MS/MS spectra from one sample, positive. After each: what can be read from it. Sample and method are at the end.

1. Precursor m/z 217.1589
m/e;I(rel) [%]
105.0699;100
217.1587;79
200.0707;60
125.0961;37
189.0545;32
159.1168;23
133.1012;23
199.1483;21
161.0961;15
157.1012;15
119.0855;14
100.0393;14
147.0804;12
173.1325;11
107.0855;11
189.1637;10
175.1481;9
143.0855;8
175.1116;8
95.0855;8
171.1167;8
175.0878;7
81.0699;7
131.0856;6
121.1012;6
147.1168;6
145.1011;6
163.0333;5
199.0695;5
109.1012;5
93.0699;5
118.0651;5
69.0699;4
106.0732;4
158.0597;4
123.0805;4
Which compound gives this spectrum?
Composition C15H21O+; not identified further. Retention time: 3.0 min.
Peaks: 69.0699 C5H9+; 81.0699 C6H9+; 93.0699 C7H9+; 95.0855 C7H11+; 105.0699 C8H9+; 107.0855 C8H11+; 109.1012 C8H13+; 119.0855 C9H11+ loss of C6H10O; 125.0961 C8H13O+ loss of C7H8; 131.0856 C10H11+ loss of C5H10O; 143.0855 C11H11+ loss of C4H10O; 145.1011 C11H13+ loss of C4H8O; 147.0804 C10H11O+ loss of C5H10; 157.1012 C12H13+ loss of C3H8O; 159.1168 C12H15+ loss of C3H6O; 161.0961 C11H13O+ loss of C4H8; 171.1167 C13H15+ loss of C2H6O; 173.1325 C13H17+ loss of C2H4O; 175.1116 C12H15O+ loss of C3H6; 175.1481 C13H19+ loss of C2H2O; 189.1637 C14H21+ loss of CO; 199.1483 C15H19+ loss of H2O; 217.1587 precursor

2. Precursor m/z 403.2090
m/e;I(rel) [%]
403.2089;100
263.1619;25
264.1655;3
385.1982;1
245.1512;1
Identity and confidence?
Likely formula C21H32O6 ([M+Na]+, ion C21H32NaO6+). Retention time: 3.0 min.
Peaks: 245.1512 C14H22NaO2+; 263.1619 C14H24NaO3+; 385.1982 C21H30NaO5+ loss of H2O; 403.2089 precursor

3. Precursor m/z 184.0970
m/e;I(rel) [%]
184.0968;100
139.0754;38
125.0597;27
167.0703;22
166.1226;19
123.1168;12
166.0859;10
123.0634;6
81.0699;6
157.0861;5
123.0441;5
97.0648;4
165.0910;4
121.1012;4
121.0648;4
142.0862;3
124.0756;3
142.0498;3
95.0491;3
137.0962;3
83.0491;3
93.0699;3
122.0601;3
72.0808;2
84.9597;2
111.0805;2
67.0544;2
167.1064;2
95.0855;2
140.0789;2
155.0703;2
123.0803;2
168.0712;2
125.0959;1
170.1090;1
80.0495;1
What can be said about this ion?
Likely formula C9H13NO3 ([M+H]+, ion C9H14NO3+). Retention time: 3.0 min.
Peaks: 67.0544 C5H7+; 72.0808 C4H10N+; 81.0699 C6H9+; 83.0491 C5H7O+; 93.0699 C7H9+ loss of C2H5NO3; 95.0491 C6H7O+ loss of C3H7NO2; 95.0855 C7H11+ loss of C2H3NO3; 97.0648 C6H9O+ loss of C3H5NO2; 111.0805 C7H11O+ loss of C2H3NO2; 121.0648 C8H9O+ loss of CH5NO2; 122.0601 C7H8NO+ loss of C2H6O2; 123.0441 C7H7O2+ loss of C2H7NO; 123.0803 C8H11O+ loss of CH3NO2; 124.0756 C7H10NO+ loss of C2H4O2; 125.0597 C7H9O2+ loss of C2H5NO; 139.0754 C8H11O2+ loss of CH3NO; 142.0498 C6H8NO3+ loss of C3H6; 142.0862 C7H12NO2+ loss of C2H2O; 155.0703 C8H11O3+ loss of CH3N; 157.0861 C8H13O3+ loss of HCN; 166.0859 C9H12NO2+ loss of H2O; 167.0703 C9H11O3+ loss of NH3; 184.0968 precursor
Candidates for C9H13NO3 [M+H]+, with the chance of each: 3-Aipta, CC(=O)C1=C(O)C(C(C)C)NC1=O: 0.19; other: 0.81

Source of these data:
Organism or sample type: Alternaria
MS platform: Q Exactive
This injection: method: C18 reverse phase, positive ESI, Q Exactive; extract: ethyl acetate; time: 3 weeks; material: fungal culture extract
Project: Chemical and Genetic Fungal Diversity
